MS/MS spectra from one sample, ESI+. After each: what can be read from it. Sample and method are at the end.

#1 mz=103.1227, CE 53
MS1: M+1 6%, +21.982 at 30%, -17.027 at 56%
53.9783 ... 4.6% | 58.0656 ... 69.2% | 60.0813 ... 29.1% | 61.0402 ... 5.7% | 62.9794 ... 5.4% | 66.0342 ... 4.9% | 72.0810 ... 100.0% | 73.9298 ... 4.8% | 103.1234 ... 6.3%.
C5H15N2+; most likely C5H14N2 as [M+H]+. No structure assigned. Class: Organonitrogen compounds. It comes off at 20.3 min.
Peaks:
- 103.1234 precursor
- 72.0810 C4H10N+ loss of CH5N
- 60.0813 C3H10N+ loss of C2H5N
- 58.0656 C3H8N+ loss of C2H7N

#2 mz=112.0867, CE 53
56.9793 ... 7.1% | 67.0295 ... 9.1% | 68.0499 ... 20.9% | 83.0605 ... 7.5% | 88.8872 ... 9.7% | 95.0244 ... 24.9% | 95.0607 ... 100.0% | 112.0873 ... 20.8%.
Composition C5H10N3+; not identified further. Class: Organonitrogen compounds. May be an in-source fragment. It comes off at 20.5 min.
Peaks:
- 112.0873 precursor
- 95.0607 C5H7N2+ loss of NH3
- 83.0605 C4H7N2+ loss of CH3N
- 68.0499 C4H6N+ loss of CH4N2
- 67.0295 C3H3N2+ loss of C2H7N

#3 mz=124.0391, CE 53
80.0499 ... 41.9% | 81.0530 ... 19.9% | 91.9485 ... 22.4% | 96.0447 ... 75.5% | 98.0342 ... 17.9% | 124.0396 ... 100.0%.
C6H6NO2+; most likely C6H5NO2 as [M+H]+. No structure assigned. Class: Pyridines and derivatives. It comes off at 20.8 min.
Ranked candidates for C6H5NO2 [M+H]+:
- 0.47 nicotinic acid, O=C(O)c1cccnc1
- 0.15 Isonicotinic acid, O=C(O)c1ccncc1
- 0.04 2-Hydroxy-4-imino-2,5-cyclohexadienone, NC1=CC(=O)C(=O)C=C1
- 0.34 not listed
Peaks:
- 124.0396 precursor
- 96.0447 C5H6NO+ loss of CO
- 80.0499 C5H6N+ loss of CO2

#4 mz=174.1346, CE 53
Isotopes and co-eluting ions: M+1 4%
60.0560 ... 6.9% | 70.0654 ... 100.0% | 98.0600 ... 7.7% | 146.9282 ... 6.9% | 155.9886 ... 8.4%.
C6H16N5O+; most likely C6H15N5O as [M+H]+. No structure assigned. It comes off at 22.1 min.
Ranked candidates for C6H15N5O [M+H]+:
- 0.25 2-amino-5-carbamimidamidopentanimidic acid, N=C(N)NCCCC(N)C(N)=O
- 0.75 not listed
Peaks:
- 70.0654 C4H8N+

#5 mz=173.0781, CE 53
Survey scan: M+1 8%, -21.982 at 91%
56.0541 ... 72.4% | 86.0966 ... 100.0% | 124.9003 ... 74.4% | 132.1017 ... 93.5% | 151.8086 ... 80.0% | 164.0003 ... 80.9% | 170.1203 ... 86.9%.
No confident match or formula. It comes off at 23.0 min.

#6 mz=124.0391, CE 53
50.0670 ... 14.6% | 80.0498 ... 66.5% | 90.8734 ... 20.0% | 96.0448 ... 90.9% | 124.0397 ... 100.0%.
C6H6NO2+; most likely C6H5NO2 as [M+H]+. No structure assigned. Class: Pyridines and derivatives. It comes off at 23.3 min.
Ranked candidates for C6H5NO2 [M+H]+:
- 0.48 nicotinic acid, O=C(O)c1cccnc1
- 0.21 Isonicotinic acid, O=C(O)c1ccncc1
- 0.31 not listed
Peaks:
- 124.0397 precursor
- 96.0448 C5H6NO+ loss of CO
- 80.0498 C5H6N+ loss of CO2

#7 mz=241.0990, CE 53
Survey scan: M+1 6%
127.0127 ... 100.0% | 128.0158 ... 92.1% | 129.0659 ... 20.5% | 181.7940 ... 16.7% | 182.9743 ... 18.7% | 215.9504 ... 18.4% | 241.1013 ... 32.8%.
No confident match or formula. It comes off at 24.0 min.

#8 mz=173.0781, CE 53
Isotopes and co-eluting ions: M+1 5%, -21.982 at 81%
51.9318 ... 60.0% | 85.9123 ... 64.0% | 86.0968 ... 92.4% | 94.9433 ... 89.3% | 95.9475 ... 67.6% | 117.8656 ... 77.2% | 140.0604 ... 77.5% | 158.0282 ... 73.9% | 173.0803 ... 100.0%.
Not annotated. It comes off at 24.6 min.

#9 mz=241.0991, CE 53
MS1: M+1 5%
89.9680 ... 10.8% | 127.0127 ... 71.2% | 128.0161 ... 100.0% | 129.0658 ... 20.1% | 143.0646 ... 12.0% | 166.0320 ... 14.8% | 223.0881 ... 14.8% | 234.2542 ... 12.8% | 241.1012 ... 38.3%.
No confident match or formula. It comes off at 24.8 min.

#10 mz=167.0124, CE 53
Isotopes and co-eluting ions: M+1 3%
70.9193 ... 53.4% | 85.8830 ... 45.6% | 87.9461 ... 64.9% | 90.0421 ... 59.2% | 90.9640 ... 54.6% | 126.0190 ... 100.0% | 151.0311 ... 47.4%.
Unknown. It comes off at 25.6 min.

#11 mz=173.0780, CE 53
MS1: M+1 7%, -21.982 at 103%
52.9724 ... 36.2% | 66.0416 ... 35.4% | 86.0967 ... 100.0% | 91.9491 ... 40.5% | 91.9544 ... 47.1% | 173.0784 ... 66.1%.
No annotation. It comes off at 25.8 min.

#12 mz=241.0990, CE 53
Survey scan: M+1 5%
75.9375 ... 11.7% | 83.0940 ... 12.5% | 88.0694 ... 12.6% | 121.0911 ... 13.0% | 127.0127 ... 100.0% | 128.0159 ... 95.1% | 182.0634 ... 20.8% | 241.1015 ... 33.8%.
No confident match or formula. It comes off at 25.9 min.

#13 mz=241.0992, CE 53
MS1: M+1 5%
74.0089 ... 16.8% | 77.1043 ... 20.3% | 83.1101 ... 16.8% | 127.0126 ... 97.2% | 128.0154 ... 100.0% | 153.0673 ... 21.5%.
Unassigned. It comes off at 26.7 min.

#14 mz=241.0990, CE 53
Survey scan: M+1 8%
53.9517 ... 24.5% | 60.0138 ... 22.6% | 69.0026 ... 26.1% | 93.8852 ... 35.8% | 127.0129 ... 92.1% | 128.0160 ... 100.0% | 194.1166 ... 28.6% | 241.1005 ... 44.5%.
No confident match or formula. It comes off at 27.1 min.

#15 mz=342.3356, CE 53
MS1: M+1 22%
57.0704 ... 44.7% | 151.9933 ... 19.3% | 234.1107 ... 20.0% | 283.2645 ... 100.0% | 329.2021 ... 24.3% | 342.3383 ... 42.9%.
Composition C21H44NO2+; not identified further. It comes off at 27.6 min.
Peaks:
- 342.3383 precursor
- 283.2645 C18H35O2+ loss of C3H9N
- 57.0704 C4H9+

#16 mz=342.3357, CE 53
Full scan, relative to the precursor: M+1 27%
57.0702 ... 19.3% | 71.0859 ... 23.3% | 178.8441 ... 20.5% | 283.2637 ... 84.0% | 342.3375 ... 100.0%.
Composition C21H44NO2+; not identified further. It comes off at 27.9 min.
Ranked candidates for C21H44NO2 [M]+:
- 0.38 hexadecanoylcholine, CCCCCCCCCCCCCCCC(=O)OCC[N+](C)(C)C
- 0.05 CCC(C)(CC)CC(C)(C(=O)OCC[N+](C)(C)C)C(C)(CC)CC
- 0.57 not listed
Peaks:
- 342.3375 precursor
- 283.2637 C18H35O2+ loss of C3H9N
- 71.0859 C5H11+
- 57.0702 C4H9+

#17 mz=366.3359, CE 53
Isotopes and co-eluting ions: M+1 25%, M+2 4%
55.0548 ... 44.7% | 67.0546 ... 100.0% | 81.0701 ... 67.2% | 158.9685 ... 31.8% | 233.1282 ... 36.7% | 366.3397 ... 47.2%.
Composition C23H44NO2+; not identified further. It comes off at 28.6 min.
Peaks:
- 366.3397 precursor
- 81.0701 C6H9+
- 67.0546 C5H7+
- 55.0548 C4H7+

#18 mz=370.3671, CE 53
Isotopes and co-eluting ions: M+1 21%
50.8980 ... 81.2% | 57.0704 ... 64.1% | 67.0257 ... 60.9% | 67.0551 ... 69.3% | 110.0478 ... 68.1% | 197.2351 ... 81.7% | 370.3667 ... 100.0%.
No confident match or formula. It comes off at 28.8 min.

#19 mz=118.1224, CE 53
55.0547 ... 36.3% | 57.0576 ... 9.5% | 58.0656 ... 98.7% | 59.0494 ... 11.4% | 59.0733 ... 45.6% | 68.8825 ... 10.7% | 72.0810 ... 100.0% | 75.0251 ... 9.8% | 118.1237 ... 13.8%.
Composition C6H16NO+; not identified further. Class: Organonitrogen compounds. It comes off at 28.9 min.
Ranked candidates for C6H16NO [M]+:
- 0.10 2-methylcholine, CC(O)C[N+](C)(C)C
- 0.90 not listed
Peaks:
- 118.1237 precursor
- 72.0810 C4H10N+ loss of C2H6O
- 59.0494 C3H7O+ loss of C3H9N
- 58.0656 C3H8N+ loss of C3H8O
- 55.0547 C4H7+ loss of C2H9NO

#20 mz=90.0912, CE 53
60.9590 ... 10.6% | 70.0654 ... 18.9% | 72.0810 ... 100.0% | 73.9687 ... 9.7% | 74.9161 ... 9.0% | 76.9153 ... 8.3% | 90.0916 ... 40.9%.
C4H12NO+; most likely C4H11NO as [M+H]+. No structure assigned. Class: Organonitrogen compounds. It comes off at 29.0 min.
Ranked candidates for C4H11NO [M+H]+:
- 0.46 Dimethylethanolamine, CN(C)CCO
- 0.11 2-(ethylamino)ethanol, CCNCCO
- 0.04 propan-2-yloxymethanamine, CC(C)OCN
- 0.39 not listed
Peaks:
- 90.0916 precursor
- 72.0810 C4H10N+ loss of H2O

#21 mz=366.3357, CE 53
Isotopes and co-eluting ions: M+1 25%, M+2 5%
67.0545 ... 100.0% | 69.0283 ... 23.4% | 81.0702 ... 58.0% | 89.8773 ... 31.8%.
Composition C23H44NO2+; not identified further. It comes off at 29.4 min.
Peaks:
- 81.0702 C6H9+
- 67.0545 C5H7+

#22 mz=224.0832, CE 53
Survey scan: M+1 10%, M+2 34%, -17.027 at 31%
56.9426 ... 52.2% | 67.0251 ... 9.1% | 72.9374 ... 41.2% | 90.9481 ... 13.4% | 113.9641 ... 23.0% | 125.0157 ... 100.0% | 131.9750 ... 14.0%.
Unassigned. It comes off at 29.7 min.

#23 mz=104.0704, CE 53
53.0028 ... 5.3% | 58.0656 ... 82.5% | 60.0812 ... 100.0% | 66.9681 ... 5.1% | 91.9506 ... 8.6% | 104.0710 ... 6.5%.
C4H10NO2+; most likely C4H9NO2 as [M+H]+. No structure assigned. It comes off at 32.8 min.
Ranked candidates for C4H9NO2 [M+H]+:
- 0.33 N-Ethylglycine, CCNCC(=O)O
- 0.10 Dimethylglycine, CN(C)CC(=O)O
- 0.05 3-amino-1-hydroxybutan-2-one, CC(N)C(=O)CO
- 0.04 Methyl L-alaninate, COC(=O)C(C)N
- 0.48 not listed
Peaks:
- 104.0710 precursor
- 60.0812 C3H10N+ loss of CO2
- 58.0656 C3H8N+ loss of CH2O2
- 53.0028 C3HO+ loss of CH9NO

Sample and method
Sample origin: Rattus norvegicus
MS platform: Thermo Q Exactive Orbitrap
Preparation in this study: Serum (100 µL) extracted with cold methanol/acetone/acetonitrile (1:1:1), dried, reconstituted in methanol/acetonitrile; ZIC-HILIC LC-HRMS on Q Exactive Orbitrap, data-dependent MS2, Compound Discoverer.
Sample: treatment: vehicle (saline); material: serum; health: chronic social isolation (depression model); time: 3 weeks treatment; group: Chronic social isolation
Dataset: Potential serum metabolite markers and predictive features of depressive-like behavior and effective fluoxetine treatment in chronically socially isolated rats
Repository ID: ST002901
